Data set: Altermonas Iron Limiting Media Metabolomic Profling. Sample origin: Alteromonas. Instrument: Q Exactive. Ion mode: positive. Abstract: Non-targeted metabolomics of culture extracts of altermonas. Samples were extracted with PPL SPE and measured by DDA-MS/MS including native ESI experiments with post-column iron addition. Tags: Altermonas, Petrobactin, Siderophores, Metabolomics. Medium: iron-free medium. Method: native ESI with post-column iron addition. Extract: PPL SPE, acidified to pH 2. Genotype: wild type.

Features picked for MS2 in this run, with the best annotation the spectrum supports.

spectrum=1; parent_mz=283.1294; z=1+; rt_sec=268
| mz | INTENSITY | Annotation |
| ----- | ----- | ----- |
| 86.097 | 69 | C5H12N+ |
| 94.029 | 8 | C5H4NO+ |
| 98.061 | 4 |  |
| 110.060 | 10 | C6H8NO+ |
| 124.039 | 100 | C6H6NO2+ |
| 124.076 | 17 | C7H10NO+ |
| 126.055 | 8 | C6H8NO2+ |
| 132.102 | 49 | C6H14NO2+ |
| 138.055 | 11 | C7H8NO2+ |
| 138.092 | 13 | C8H12NO+ |
| 152.034 | 42 | C7H6NO3+ |
| 152.070 | 8 | C8H10NO2+ |
| 156.102 | 4 |  |
| 166.050 | 5 | C8H8NO3+ |
| 166.123 | 45 | C10H16NO+ |
| 170.081 | 5 | C8H12NO3+ |
| 177.088 | 8 |  |
| 180.139 | 5 | C11H18NO+ |
| 194.117 | 8 | C11H16NO2+ (loss of C2H3NO3) |
| 219.121 | 7 |  |
| 237.131 | 20 |  |
| 237.159 | 5 |  |
Call: Likely formula C13H18N2O5 ([M+H]+, ion C13H19N2O5+). Likely class: Carboxylic acids and derivatives. (p = 0.99)

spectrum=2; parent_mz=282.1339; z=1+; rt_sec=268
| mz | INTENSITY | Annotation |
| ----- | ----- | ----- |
| 84.045 | 6 | C4H6NO+ |
| 85.029 | 5 | C4H5O2+ |
| 107.086 | 17 | C8H11+ |
| 109.101 | 4 |  |
| 130.050 | 3 |  |
| 152.071 | 3 |  |
| 152.107 | 7 | C9H14NO+ |
| 170.081 | 12 | C8H12NO3+ |
| 180.066 | 19 | C9H10NO3+ |
| 190.123 | 18 | C12H16NO+ (loss of C2H4O4) |
| 208.133 | 4 |  |
| 218.118 | 37 | C13H16NO2+ (loss of CH2O2 + H2O) |
| 236.128 | 100 | C13H18NO3+ (loss of CH2O2) |
| 264.123 | 12 | C14H18NO4+ (loss of H2O) |
| 282.134 | 28 | precursor |
Call: Composition C14H20NO5+; not identified further. Likely class: Carboxylic acids and derivatives. (p = 1.00)

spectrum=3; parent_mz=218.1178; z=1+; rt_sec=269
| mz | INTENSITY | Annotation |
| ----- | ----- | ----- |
| 91.055 | 1 | C7H7+ |
| 95.086 | 2 | C7H11+ |
| 105.034 | 3 | C7H5O+ |
| 109.101 | 1 | C8H13+ |
| 112.076 | 2 | C6H10NO+ |
| 122.060 | 2 | C7H8NO+ (loss of C6H8O) |
| 129.070 | 2 | C10H9+ (loss of C3H7NO2) |
| 137.096 | 3 | C9H13O+ (loss of C4H3NO) |
| 140.071 | 26 | C7H10NO2+ (loss of C6H6) |
| 141.091 | 1 |  |
| 155.086 | 2 | C12H11+ (loss of CH5NO2) |
| 155.106 | 1 |  |
| 157.065 | 1 |  |
| 165.091 | 2 | C10H13O2+ (loss of C3H3N) |
| 171.080 | 1 |  |
| 172.112 | 3 | C12H14N+ (loss of CH2O2) |
| 173.096 | 1 |  |
| 183.102 | 10 |  |
| 200.107 | 15 | C13H14NO+ (loss of H2O) |
| 201.091 | 2 | C13H13O2+ (loss of NH3) |
| 201.112 | 1 |  |
| 218.118 | 100 | precursor |
Call: Likely formula C13H15NO2 ([M+H]+, ion C13H16NO2+). (p = 0.94).
Ranked candidates for C13H15NO2 [M+H]+: 3-benzoylazepan-2-one, O=C1NCCCCC1C(=O)c1ccccc1 0.35 | 3-phenacylpiperidin-2-one, O=C(CC1CCCNC1=O)c1ccccc1 (in silico) 0.04 | something else 0.61

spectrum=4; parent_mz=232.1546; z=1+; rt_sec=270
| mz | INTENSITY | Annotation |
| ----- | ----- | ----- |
| 86.097 | 100 | C5H12N+ |
| 132.102 | 36 | C6H14NO2+ |
| 186.092 | 4 |  |
| 186.149 | 45 | C10H20NO2+ (loss of CH2O2) |
| 215.128 | 7 | C11H19O4+ (loss of NH3) |
| 232.154 | 3 | precursor |
Call: Composition C11H22NO4+; not identified further. Likely class: Carboxylic acids and derivatives. (p = 1.00)

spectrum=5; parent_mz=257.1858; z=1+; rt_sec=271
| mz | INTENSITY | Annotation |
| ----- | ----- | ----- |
| 98.060 | 6 | C5H8NO+ |
| 110.060 | 19 | C6H8NO+ |
| 126.055 | 3 |  |
| 166.123 | 100 | C10H16NO+ (loss of C3H9NO2) |
| 211.153 | 3 |  |
| 212.128 | 45 | C11H18NO3+ (loss of C2H7N) |
Call: Best ion formula, uncertain: C13H25N2O3+. (p = 0.73)

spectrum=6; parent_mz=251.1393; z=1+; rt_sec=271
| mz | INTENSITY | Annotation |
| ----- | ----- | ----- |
| 86.060 | 2 | C4H8NO+ |
| 87.064 | 2 |  |
| 110.072 | 1 |  |
| 120.081 | 2 | C8H10N+ |
| 137.108 | 3 | C8H13N2+ |
| 150.091 | 2 | C9H12NO+ |
| 151.099 | 4 | C9H13NO+• |
| 155.094 | 4 |  |
| 166.110 | 2 |  |
| 167.118 | 17 | C9H15N2O+ (loss of C4H4O2) |
| 177.139 | 9 | C11H17N2+ (loss of C2H2O3) |
| 178.123 | 1 | C11H16NO+ (loss of C2H3NO2) |
| 179.154 | 4 | C11H19N2+ (loss of C2O3) |
| 181.097 | 2 | C9H13N2O2+ (loss of C4H6O) |
| 205.098 | 2 | C11H13N2O2+ (loss of C2H6O) |
| 205.134 | 14 | C12H17N2O+ (loss of CH2O2) |
| 206.129 | 2 |  |
| 207.149 | 8 | C12H19N2O+ (loss of CO2) |
| 210.149 | 1 |  |
| 223.143 | 4 |  |
| 233.129 | 11 | C13H17N2O2+ (loss of H2O) |
| 251.139 | 100 | precursor |
Call: Likely formula C13H18N2O3 ([M+H]+, ion C13H19N2O3+). (p = 0.81)

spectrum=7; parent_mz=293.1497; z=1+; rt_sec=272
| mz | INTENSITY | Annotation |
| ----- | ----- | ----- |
| 86.097 | 5 | C5H12N+ |
| 101.060 | 7 | C5H9O2+ |
| 105.034 | 8 | C7H5O+ |
| 118.087 | 74 | C5H12NO2+ |
| 120.081 | 100 | C8H10N+ |
| 132.102 | 4 |  |
| 148.076 | 26 | C9H10NO+ |
| 164.082 | 21 |  |
| 166.086 | 4 |  |
| 176.071 | 3 |  |
| 190.123 | 3 |  |
| 219.149 | 3 |  |
| 230.117 | 6 | C14H16NO2+ (loss of CH5NO2) |
| 247.145 | 3 |  |
| 265.155 | 11 | C14H21N2O3+ (loss of CO) |
| 275.139 | 3 |  |
| 276.122 | 5 | C15H18NO4+ (loss of NH3) |
Call: Likely formula C15H20N2O4 ([M+H]+, ion C15H21N2O4+). Likely class: Carboxylic acids and derivatives. (p = 0.98)

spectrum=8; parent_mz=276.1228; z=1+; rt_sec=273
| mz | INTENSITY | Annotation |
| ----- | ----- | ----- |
| 84.045 | 8 | C4H6NO+ |
| 86.097 | 4 | C5H12N+ |
| 91.055 | 11 | C7H7+ |
| 98.060 | 5 | C5H8NO+ |
| 129.070 | 15 | C10H9+ |
| 130.050 | 12 | C5H8NO3+ |
| 177.128 | 6 | C12H17O+ (loss of C3HNO3) |
| 184.112 | 4 |  |
| 186.091 | 3 |  |
| 195.138 | 8 |  |
| 202.123 | 23 | C13H16NO+ (loss of C2H2O3) |
| 212.107 | 23 | C14H14NO+ (loss of CH2O2 + H2O) |
| 223.133 | 4 |  |
| 230.118 | 100 | C14H16NO2+ (loss of CH2O2) |
| 240.102 | 5 | C15H14NO2+ (loss of 2 H2O) |
| 248.128 | 3 |  |
| 258.112 | 14 | C15H16NO3+ (loss of H2O) |
| 276.123 | 42 | precursor |
Call: Best ion formula, uncertain: C15H18NO4+. (p = 0.74)

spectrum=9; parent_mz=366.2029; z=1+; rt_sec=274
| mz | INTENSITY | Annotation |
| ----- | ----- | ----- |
| 86.097 | 12 | C5H12N+ |
| 118.087 | 6 | C5H12NO2+ |
| 120.081 | 22 | C8H10N+ |
| 132.102 | 6 | C6H14NO2+ |
| 136.076 | 5 | C8H10NO+ |
| 137.071 | 14 | C7H9N2O+ |
| 137.080 | 4 |  |
| 173.071 | 12 | C10H9N2O+ |
| 174.079 | 5 |  |
| 176.107 | 12 | C11H14NO+ |
| 179.118 | 31 | C10H15N2O+ |
| 193.134 | 34 | C11H17N2O+ |
| 204.102 | 8 | C12H14NO2+ |
| 207.113 | 81 | C11H15N2O2+ |
| 221.128 | 100 | C12H17N2O2+ |
| 235.108 | 19 | C12H15N2O3+ |
| 249.123 | 20 | C13H17N2O3+ |
| 253.117 | 4 |  |
| 320.197 | 17 | C17H26N3O3+ (loss of CH2O2) |
| 325.087 | 12 |  |
| 325.175 | 4 | C16H25N2O5+ (loss of C2H3N) |
| 366.202 | 13 | precursor |
Call: Best ion formula, uncertain: C18H28N3O5+. (p = 0.51)

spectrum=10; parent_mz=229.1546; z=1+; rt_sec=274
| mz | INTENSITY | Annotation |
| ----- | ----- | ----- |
| 85.065 | 4 |  |
| 86.097 | 63 | C5H12N+ |
| 156.139 | 4 | C9H18NO+ (loss of C2H3NO2) |
| 183.149 | 5 | C10H19N2O+ (loss of CH2O2) |
| 184.133 | 100 | C10H18NO2+ (loss of CH3NO) |
| 212.128 | 4 |  |
| 229.155 | 39 | precursor |
Call: Composition C11H21N2O3+; not identified further. (p = 1.00)

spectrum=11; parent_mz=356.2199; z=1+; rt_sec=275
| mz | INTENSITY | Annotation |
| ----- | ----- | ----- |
| 84.045 | 8 | C4H6NO+ |
| 86.097 | 100 | C5H12N+ |
| 98.061 | 5 | C5H8NO+ |
| 113.071 | 10 | C5H9N2O+ |
| 126.055 | 5 | C6H8NO2+ |
| 129.066 | 12 | C5H9N2O2+ |
| 132.102 | 68 | C6H14NO2+ |
| 141.066 | 19 | C6H9N2O2+ |
| 144.102 | 6 | C7H14NO2+ |
| 148.076 | 4 | C9H10NO+ |
| 166.086 | 25 | C9H12NO2+ |
| 176.071 | 15 | C10H10NO2+ |
| 194.081 | 26 | C10H12NO3+ |
| 197.128 | 62 | C10H17N2O2+ |
| 209.129 | 5 | C11H17N2O2+ |
| 225.124 | 11 | C11H17N2O3+ |
| 226.158 | 4 | C16H20N+ |
| 229.154 | 8 | C11H21N2O3+ |
| 243.113 | 5 | C14H15N2O2+ |
| 265.156 | 4 |  |
| 293.150 | 4 | C15H21N2O4+ (loss of C2H9NO) |
| 311.160 | 13 | C15H23N2O5+ (loss of C2H7N) |
Call: Composition C17H30N3O5+; not identified further. (p = 1.00)

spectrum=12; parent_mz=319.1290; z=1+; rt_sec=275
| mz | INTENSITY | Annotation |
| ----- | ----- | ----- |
| 117.070 | 38 | C9H9+ |
| 130.050 | 11 | C5H8NO3+ |
| 145.065 | 8 | C10H9O+ |
| 173.060 | 100 | C11H9O2+ |
| 256.096 | 4 |  |
| 302.102 | 8 | C16H16NO5+ (loss of NH3) |
Call: Best ion formula, uncertain: C16H19N2O5+. This ion alone may not settle the call. (p = 0.79)
